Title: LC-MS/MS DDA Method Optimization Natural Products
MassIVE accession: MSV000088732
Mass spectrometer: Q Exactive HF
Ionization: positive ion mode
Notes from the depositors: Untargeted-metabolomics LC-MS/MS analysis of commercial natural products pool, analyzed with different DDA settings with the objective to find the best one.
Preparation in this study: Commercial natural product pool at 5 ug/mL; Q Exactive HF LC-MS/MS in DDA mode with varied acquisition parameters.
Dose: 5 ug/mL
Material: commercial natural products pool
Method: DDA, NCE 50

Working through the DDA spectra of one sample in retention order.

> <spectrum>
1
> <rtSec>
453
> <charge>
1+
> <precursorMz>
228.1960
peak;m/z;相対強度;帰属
1;95.0860;100;C7H11+
2;81.0705;56;C6H9+
3;67.0549;55;C5H7+
4;55.0550;38;C4H7+
5;109.1015;33;C8H13+
6;69.0705;23;C5H9+
7;83.0861;22;C6H11+
8;93.0702;10;C7H9+
9;57.0705;9;C4H9+
10;97.1016;7;C7H13+
11;79.0547;7;C6H7+
12;90.9482;6;
13;60.0452;5;C2H6NO+
14;55.9351;5;
15;105.0703;5;C8H9+
16;133.1013;4;C10H13+
17;119.0861;4;C9H11+
18;85.0653;4;
19;71.0498;4;
20;123.1171;4;
21;91.0547;3;
22;97.0652;3;
23;72.9378;3;
ID: Composition C13H26NO2+; not identified further. Confidence 1.00.

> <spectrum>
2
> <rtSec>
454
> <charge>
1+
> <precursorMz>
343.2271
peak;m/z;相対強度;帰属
1;169.1014;100;C13H13+
2;177.1276;25;C12H17O+
3;95.0861;22;C7H11+
4;183.1165;22;C14H15+
5;73.0656;21;C4H9O+
6;143.0855;21;C11H11+
7;223.1478;20;C17H19+
8;155.0853;16;C12H11+
9;55.0548;15;C4H7+
10;157.1015;13;C12H13+
11;217.8191;13;
12;69.0705;13;C5H9+
13;241.1587;13;C17H21O+
14;197.1320;11;C15H17+
15;131.0855;11;C10H11+
16;195.1168;10;C15H15+
17;209.1320;10;C16H17+
18;171.1164;10;C13H15+
19;81.0704;9;C6H9+
20;181.1012;8;C14H13+
21;217.7940;8;
22;185.1329;8;C14H17+
23;237.1629;8;
24;266.2022;7;
25;145.1011;7;C11H13+
26;203.1438;6;C14H19O+
27;141.0696;6;C11H9+
28;117.0708;6;C9H9+
ID: Composition C22H31O3+; not identified further. Confidence 1.00.

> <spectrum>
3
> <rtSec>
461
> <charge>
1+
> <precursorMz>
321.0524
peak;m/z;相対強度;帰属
1;306.0289;100;C15H11ClO5+•
2;277.0264;52;C14H10ClO4+
3;242.0578;29;C14H10O4+•
4;278.0338;15;C14H11ClO4+•
5;276.0188;10;
6;243.0645;9;
7;263.0105;9;C13H8ClO4+
8;321.0519;8;precursor
9;265.0632;6;
10;260.0240;5;
11;235.0167;4;C12H8ClO3+
12;250.0390;4;
13;305.0216;4;
ID: Formula C16H13ClO5, ion [M+H]+. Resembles 4-Chlorolichexanthone (c1(C)cc(OC)cc2oc3c(Cl)c(OC)cc(O)c3c(=O)c12) but not peak for peak; possibly an isomer. Ambiguous: COc1cc(O)c2c(=O)c3c(C)cc(OC)c(Cl)c3oc2c1 fits too.

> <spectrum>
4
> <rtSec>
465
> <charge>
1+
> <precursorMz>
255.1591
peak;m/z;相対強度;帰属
1;109.1015;100;C8H13+
2;57.0706;95;C4H9+
3;149.1327;54;C11H17+
4;95.0861;45;C7H11+
5;139.0755;43;C8H11O2+
6;151.1485;38;C11H19+
7;167.1429;36;C11H19O+
8;111.0806;35;C7H11O+
9;107.0860;34;C8H11+
10;135.0805;31;C9H11O+
11;195.1381;28;C12H19O2+
12;125.0967;25;C8H13O+
13;137.0956;25;C9H13O+
14;83.0860;21;C6H11+
15;59.0500;16;C3H7O+
16;123.1173;14;C9H15+
17;93.0702;13;C7H9+
18;153.0913;11;C9H13O2+
19;121.1017;11;C9H13+
20;135.1173;11;C10H15+
21;119.0860;10;C9H11+
22;55.0550;9;C4H7+
23;67.0548;8;C5H7+
24;81.0705;8;C6H9+
25;109.0649;8;C7H9O+
26;69.0706;7;C5H9+
27;83.0496;5;C5H7O+
28;199.0764;5;
ID: Ion C14H23O4+, likely [M+H]+ of C14H22O4; structure open. Confidence 0.91.

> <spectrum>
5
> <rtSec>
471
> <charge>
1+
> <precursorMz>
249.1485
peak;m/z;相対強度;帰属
1;145.1012;100;C11H13+
2;105.0703;88;C8H9+
3;143.0856;78;C11H11+
4;119.0858;64;C9H11+
5;81.0704;62;C6H9+
6;185.1325;61;C14H17+
7;157.1012;52;C12H13+
8;93.0704;51;C7H9+
9;159.1169;45;C12H15+
10;91.0547;45;C7H7+
11;131.0856;41;C10H11+
12;133.1013;38;C10H13+
13;107.0859;37;C8H11+
14;95.0860;36;C7H11+
15;117.0701;35;C9H9+
16;129.0701;33;C10H9+
17;79.0548;28;C6H7+
18;147.0805;26;C10H11O+
19;203.1431;26;C14H19O+
20;121.1015;25;C9H13+
21;161.0961;24;C11H13O+
22;231.1382;22;C15H19O2+
23;173.0962;22;C12H13O+
24;175.0755;21;C11H11O2+
25;67.0549;21;C5H7+
26;161.1324;16;C12H17+
27;121.0650;16;C8H9O+
28;55.0549;15;C4H7+
ID: Ion C15H21O3+, likely [M+H]+ of C15H20O3; structure open. Confidence 0.94.

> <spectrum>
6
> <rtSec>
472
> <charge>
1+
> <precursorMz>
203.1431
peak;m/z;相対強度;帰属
1;133.1013;100;C10H13+
2;145.1012;73;C11H13+
3;105.0703;66;C8H9+
4;119.0858;47;C9H11+
5;157.1013;43;C12H13+
6;143.0856;36;C11H11+
7;131.0857;32;C10H11+
8;91.0547;31;C7H7+
9;117.0701;30;C9H9+
10;142.0778;27;C11H10+•
11;161.0963;26;C11H13O+
12;203.1432;26;precursor
13;185.1326;24;C14H17+
14;159.1169;22;C12H15+
15;129.0701;18;C10H9+
16;81.0705;18;C6H9+
17;161.1324;18;C12H17+
18;93.0704;18;C7H9+
19;159.0806;16;C11H11O+
20;170.1091;15;C13H14+•
21;130.0779;14;C10H10+•
22;147.0806;12;C10H11O+
23;95.0860;11;C7H11+
24;128.0622;11;C10H8+•
25;79.0548;10;C6H7+
26;145.0651;10;C10H9O+
27;71.0498;10;
28;107.0859;9;C8H11+
ID: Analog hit: 8a-methyl-3,5-dimethylidene-dodecahydronaphtho[2,3-b]furan-2-one | C=C1C(=O)OC2CC3(C)CCCC(=C)C3CC12 | [M+H-H2O]+ | delta -12.0000 | -C. Ion formula C14H19O+. Treat the relationship as a lead only. May be an in-source fragment of 5.

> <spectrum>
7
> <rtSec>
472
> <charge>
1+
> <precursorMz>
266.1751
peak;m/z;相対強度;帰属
1;145.1013;100;C11H13+
2;143.0857;88;C11H11+
3;105.0703;85;C8H9+
4;185.1326;58;C14H17+
5;119.0858;55;C9H11+
6;157.1013;54;C12H13+
7;91.0548;48;C7H7+
8;159.1171;45;C12H15+
9;129.0703;45;C10H9+
10;131.0858;44;C10H11+
11;81.0705;37;C6H9+
12;93.0705;36;C7H9+
13;133.1012;34;C10H13+
14;117.0701;34;C9H9+
15;189.1276;30;C13H17O+
16;173.0965;26;C12H13O+
17;95.0860;24;C7H11+
18;161.0960;24;C11H13O+
19;79.0549;24;C6H7+
20;142.0779;22;C11H10+•
21;107.0860;22;C8H11+
22;147.0802;20;C10H11O+
23;171.1166;19;C13H15+
24;128.0623;16;C10H8+•
25;170.1093;16;C13H14+•
26;67.0549;16;C5H7+
27;155.0856;14;C12H11+
28;175.0759;14;
ID: Ion C15H24NO3+, likely [M+NH4]+ of C15H20O3; structure open. Confidence 0.96.
Candidates for C15H20O3 [M+NH4]+, with the chance of each: 25% parthenolide, C=C1C(=O)OC2C1CCC(C)=CCCC1(C)OC21; 4% C=C1C(=O)OC2CC(C)C(CCC(C)=O)=CCC12; 71% something else

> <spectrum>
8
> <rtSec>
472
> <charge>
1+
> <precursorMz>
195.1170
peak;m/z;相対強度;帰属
1;165.0700;100;C13H9+
2;180.0935;93;C14H12+•
3;195.1169;47;precursor
4;138.0663;21;
5;179.0857;16;C14H11+
6;167.0856;16;C13H11+
7;155.0855;9;C12H11+
8;153.0701;8;C12H9+
9;166.0779;7;
10;110.0716;4;
11;178.0781;4;
ID: Composition C15H15+; not identified further. Confidence 1.00.

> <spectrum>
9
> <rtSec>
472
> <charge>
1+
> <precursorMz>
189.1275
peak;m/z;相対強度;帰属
1;161.0962;100;C11H13O+
2;143.0856;78;C11H11+
3;105.0703;63;C8H9+
4;91.0547;41;C7H7+
5;128.0623;40;C10H8+•
6;117.0702;36;C9H9+
7;119.0858;32;C9H11+
8;189.1274;30;precursor
9;145.1013;29;C11H13+
10;133.1012;24;C10H13+
11;129.0702;21;C10H9+
12;147.0806;19;C10H11O+
13;131.0856;18;C10H11+
14;171.1165;16;C13H15+
15;130.0780;16;C10H10+•
16;133.0650;15;C9H9O+
17;81.0704;15;C6H9+
18;156.0932;13;C12H12+•
19;93.0704;13;C7H9+
20;79.0548;11;C6H7+
21;67.0548;10;C5H7+
22;171.0803;9;
23;147.1169;9;C11H15+
24;121.0650;9;C8H9O+
25;115.0546;8;C9H7+
26;135.0804;7;C9H11O+
27;161.1308;7;
28;146.0725;6;
ID: Composition C13H17O+; not identified further. Confidence 1.00.

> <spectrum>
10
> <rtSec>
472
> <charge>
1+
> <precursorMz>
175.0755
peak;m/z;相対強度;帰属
1;129.0701;100;C10H9+
2;105.0703;60;C8H9+
3;91.0548;43;C7H7+
4;121.0651;35;C8H9O+
5;128.0623;31;C10H8+•
6;142.0778;30;
7;119.0858;26;C9H11+
8;131.0857;24;C10H11+
9;157.1013;21;
10;147.0804;19;C10H11O+
11;175.0756;10;precursor
12;133.1015;9;
13;81.0705;7;
14;116.0624;7;
15;155.0609;6;
16;117.0701;6;C9H9+
17;145.0651;6;C10H9O+
18;147.0553;5;
19;95.0861;5;
20;93.0704;5;C7H9+
21;147.1168;4;
22;133.0650;4;
23;157.0642;4;
24;79.0547;4;
25;115.0544;3;
ID: Composition C11H11O2+; not identified further. Confidence 1.00. May be an in-source fragment of 5.

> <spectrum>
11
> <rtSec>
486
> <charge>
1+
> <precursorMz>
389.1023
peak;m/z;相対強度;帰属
1;255.0652;100;C15H11O4+
2;107.0495;79;C7H7O+
3;199.0755;16;C13H11O2+
4;227.0703;14;C14H11O3+
5;137.0234;10;C7H5O3+
6;237.0546;3;
ID: Ion C23H17O6+, likely [M+H]+ of C23H16O6; structure open. Confidence 0.98.

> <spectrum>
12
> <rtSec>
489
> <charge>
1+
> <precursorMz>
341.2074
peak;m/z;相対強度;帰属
1;70.0658;100;C4H8N+
2;130.0864;52;C6H12NO2+
3;86.0970;44;C5H12N+
4;71.0499;5;C4H7O+
ID: Ion C17H29N2O5+, likely [M+H]+ of C17H28N2O5; structure open. Confidence 0.97.
